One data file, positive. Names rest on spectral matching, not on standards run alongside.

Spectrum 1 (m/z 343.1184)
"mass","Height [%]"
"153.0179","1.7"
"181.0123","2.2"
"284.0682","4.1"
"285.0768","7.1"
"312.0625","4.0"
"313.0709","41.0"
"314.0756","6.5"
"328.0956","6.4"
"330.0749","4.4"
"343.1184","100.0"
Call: [M+H]+ of C19H18O6. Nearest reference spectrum 6-Demethoxytangeretin, O(C)c1cc(OC)c2c(=O)cc(-c3ccc(OC)cc3)oc2c1OC; the fit is partial, so an isomer is as likely. Compound class: Flavonoids. Eluted at 297 s.
Peak assignments: 153.0179 C7H5O4+ loss of C12H14O2; 181.0123 C8H5O5+ loss of C11H14O; 285.0768 C16H13O5+ loss of C3H6O; 313.0709 C17H13O6+ loss of C2H6; 328.0956 C18H16O6+•; 343.1184 C19H19O6+ precursor

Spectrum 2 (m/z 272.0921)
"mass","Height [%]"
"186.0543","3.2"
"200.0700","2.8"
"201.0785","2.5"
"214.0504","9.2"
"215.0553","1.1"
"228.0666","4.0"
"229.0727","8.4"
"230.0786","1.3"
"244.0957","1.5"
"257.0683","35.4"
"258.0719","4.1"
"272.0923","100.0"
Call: Likely formula C15H13NO4 ([M+H]+, ion C15H14NO4+). Estimated probability 0.98. Eluted at 297 s.
Chance of each structure for C15H13NO4 [M+H]+: 6,8-dimethoxy-3-methyl-9H-carbazole-1,4-dione, COc1cc(OC)c2[nH]c3c(c2c1)C(=O)C(C)=CC3=O 0.10; 5,7-dimethoxy-3-methyl-9H-carbazole-1,4-dione, COc1cc(OC)c2c3c([nH]c2c1)C(=O)C=C(C)C3=O 0.07; 3,6-dimethoxy-2-methyl-9H-carbazole-1,4-dione, COC1=C(C)C(=O)c2[nH]c3ccc(OC)cc3c2C1=O 0.04; 8-hydroxy-3,7-dimethoxy-4-methylindeno[1,2-b]pyridin-5-one, COc1cc2c(cc1O)-c1ncc(OC)c(C)c1C2=O 0.03; not listed 0.76
Peak assignments: 186.0543 C11H8NO2+ loss of C4H6O2; 200.0700 C12H10NO2+ loss of C3H4O2; 214.0504 C12H8NO3+ loss of C3H6O; 228.0666 C13H10NO3+ loss of C2H4O; 229.0727 C13H11NO3+•; 244.0957 C14H14NO3+ loss of CO; 257.0683 C14H11NO4+•; 272.0923 C15H14NO4+ precursor

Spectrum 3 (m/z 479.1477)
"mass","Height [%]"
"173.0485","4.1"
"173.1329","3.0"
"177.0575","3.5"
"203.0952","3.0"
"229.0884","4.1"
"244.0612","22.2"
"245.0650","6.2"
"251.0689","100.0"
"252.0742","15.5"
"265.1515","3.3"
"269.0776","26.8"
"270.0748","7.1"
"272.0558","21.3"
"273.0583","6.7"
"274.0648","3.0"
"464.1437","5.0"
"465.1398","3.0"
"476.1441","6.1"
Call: Composition C28H24NaO6+; not identified further. Estimated probability 0.94. Eluted at 303 s.
Peak assignments: 269.0776 C14H14NaO4+

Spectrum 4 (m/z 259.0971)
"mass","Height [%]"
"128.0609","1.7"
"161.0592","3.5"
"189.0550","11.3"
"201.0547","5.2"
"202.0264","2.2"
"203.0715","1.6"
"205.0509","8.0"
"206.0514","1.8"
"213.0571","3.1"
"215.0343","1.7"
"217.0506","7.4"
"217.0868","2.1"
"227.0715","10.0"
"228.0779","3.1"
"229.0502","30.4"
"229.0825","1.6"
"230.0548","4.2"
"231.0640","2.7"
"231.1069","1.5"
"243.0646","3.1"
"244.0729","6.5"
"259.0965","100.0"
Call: Likely formula C15H14O4 ([M+H]+, ion C15H15O4+). Likely class: Coumarins and derivatives. Estimated probability 0.90. Eluted at 306 s.
Chance of each structure for C15H14O4 [M+H]+: Xanthoxyletin, COc1c2c(cc3oc(=O)ccc13)OC(C)(C)C=C2 0.24; 5-Methoxyseselin, COc1cc2c(c3oc(=O)ccc13)C=CC(C)(C)O2 0.07; not listed 0.69
Peak assignments: 161.0592 C10H9O2+ loss of C5H6O2; 189.0550 C11H9O3+ loss of C4H6O; 201.0547 C12H9O3+ loss of C3H6O; 215.0343 C12H7O4+ loss of C3H8; 217.0506 C12H9O4+ loss of C3H6; 217.0868 C13H13O3+ loss of C2H2O; 228.0779 C14H12O3+•; 229.0502 C13H9O4+ loss of C2H6; 231.0640 C13H11O4+ loss of C2H4; 243.0646 C14H11O4+ loss of CH4; 244.0729 C14H12O4+•; 259.0965 C15H15O4+ precursor

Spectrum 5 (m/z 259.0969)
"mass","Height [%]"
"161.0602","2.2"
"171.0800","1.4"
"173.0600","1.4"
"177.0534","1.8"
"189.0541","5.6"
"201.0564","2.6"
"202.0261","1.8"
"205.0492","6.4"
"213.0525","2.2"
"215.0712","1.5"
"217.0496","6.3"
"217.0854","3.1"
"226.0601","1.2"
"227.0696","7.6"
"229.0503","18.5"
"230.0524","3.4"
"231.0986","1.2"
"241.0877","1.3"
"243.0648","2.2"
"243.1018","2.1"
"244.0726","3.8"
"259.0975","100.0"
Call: Composition C15H15O4+; not identified further. Likely class: Coumarins and derivatives. Estimated probability 1.00. Eluted at 307 s.
Peak assignments: 161.0602 C10H9O2+ loss of C5H6O2; 171.0800 C12H11O+ loss of C3H4O3; 173.0600 C11H9O2+ loss of C4H6O2; 189.0541 C11H9O3+ loss of C4H6O; 205.0492 C11H9O4+ loss of C4H6; 215.0712 C13H11O3+ loss of C2H4O; 217.0496 C12H9O4+ loss of C3H6; 217.0854 C13H13O3+ loss of C2H2O; 227.0696 C14H11O3+ loss of CH4O; 229.0503 C13H9O4+ loss of C2H6; 243.0648 C14H11O4+ loss of CH4; 244.0726 C14H12O4+•; 259.0975 C15H15O4+ precursor

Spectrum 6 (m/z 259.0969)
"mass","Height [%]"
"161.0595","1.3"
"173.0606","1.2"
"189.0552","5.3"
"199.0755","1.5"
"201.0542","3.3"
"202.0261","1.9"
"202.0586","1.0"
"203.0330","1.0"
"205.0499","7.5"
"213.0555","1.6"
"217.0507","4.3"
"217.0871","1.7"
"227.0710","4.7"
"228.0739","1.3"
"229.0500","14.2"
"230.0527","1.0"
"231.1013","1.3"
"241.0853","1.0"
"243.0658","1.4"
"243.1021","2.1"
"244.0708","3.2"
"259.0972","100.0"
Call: Composition C15H15O4+; not identified further. Likely class: Coumarins and derivatives. Estimated probability 1.00. Eluted at 309 s.
Peak assignments: 161.0595 C10H9O2+ loss of C5H6O2; 173.0606 C11H9O2+ loss of C4H6O2; 189.0552 C11H9O3+ loss of C4H6O; 199.0755 C13H11O2+ loss of C2H4O2; 201.0542 C12H9O3+ loss of C3H6O; 202.0261 C11H6O4+•; 203.0330 C11H7O4+ loss of C4H8; 205.0499 C11H9O4+ loss of C4H6; 213.0555 C13H9O3+ loss of C2H6O; 227.0710 C14H11O3+ loss of CH4O; 229.0500 C13H9O4+ loss of C2H6; 231.1013 C14H15O3+ loss of CO; 241.0853 C15H13O3+ loss of H2O; 243.0658 C14H11O4+ loss of CH4; 259.0972 C15H15O4+ precursor

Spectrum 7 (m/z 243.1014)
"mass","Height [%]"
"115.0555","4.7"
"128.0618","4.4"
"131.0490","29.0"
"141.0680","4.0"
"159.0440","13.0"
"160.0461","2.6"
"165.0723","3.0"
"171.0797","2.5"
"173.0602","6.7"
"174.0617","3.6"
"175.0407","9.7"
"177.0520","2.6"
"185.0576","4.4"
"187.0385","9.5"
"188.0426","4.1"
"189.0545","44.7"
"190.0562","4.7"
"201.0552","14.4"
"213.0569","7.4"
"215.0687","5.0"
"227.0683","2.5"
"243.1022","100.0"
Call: Composition C15H15O3+; not identified further. Likely class: Coumarins and derivatives. Estimated probability 1.00. Eluted at 312 s.
Peak assignments: 131.0490 C9H7O+ loss of C6H8O2; 159.0440 C10H7O2+ loss of C5H8O; 171.0797 C12H11O+ loss of C3H4O2; 173.0602 C11H9O2+ loss of C4H6O; 187.0385 C11H7O3+ loss of C4H8; 189.0545 C11H9O3+ loss of C4H6; 201.0552 C12H9O3+ loss of C3H6; 243.1022 C15H15O3+ precursor

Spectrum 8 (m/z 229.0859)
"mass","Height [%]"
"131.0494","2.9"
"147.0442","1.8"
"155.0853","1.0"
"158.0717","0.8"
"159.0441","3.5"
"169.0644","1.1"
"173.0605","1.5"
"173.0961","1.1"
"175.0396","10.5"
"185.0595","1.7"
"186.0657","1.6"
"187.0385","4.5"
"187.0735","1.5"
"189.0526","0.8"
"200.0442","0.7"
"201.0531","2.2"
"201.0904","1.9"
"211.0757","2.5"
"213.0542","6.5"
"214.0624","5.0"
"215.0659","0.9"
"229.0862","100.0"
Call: Composition C14H13O3+; not identified further. Likely class: Coumarins and derivatives. Estimated probability 1.00. Eluted at 320 s.
Peak assignments: 131.0494 C9H7O+ loss of C5H6O2; 147.0442 C9H7O2+ loss of C5H6O; 155.0853 C12H11+ loss of C2H2O3; 159.0441 C10H7O2+ loss of C4H6O; 169.0644 C12H9O+ loss of C2H4O2; 173.0605 C11H9O2+ loss of C3H4O; 173.0961 C12H13O+ loss of C2O2; 175.0396 C10H7O3+ loss of C4H6; 185.0595 C12H9O2+ loss of C2H4O; 187.0385 C11H7O3+ loss of C3H6; 201.0904 C13H13O2+ loss of CO; 211.0757 C14H11O2+ loss of H2O; 213.0542 C13H9O3+ loss of CH4; 214.0624 C13H10O3+•; 229.0862 C14H13O3+ precursor

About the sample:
Organism: Citrus sinensis
Mass spectrometer: maXis 4G
Preparation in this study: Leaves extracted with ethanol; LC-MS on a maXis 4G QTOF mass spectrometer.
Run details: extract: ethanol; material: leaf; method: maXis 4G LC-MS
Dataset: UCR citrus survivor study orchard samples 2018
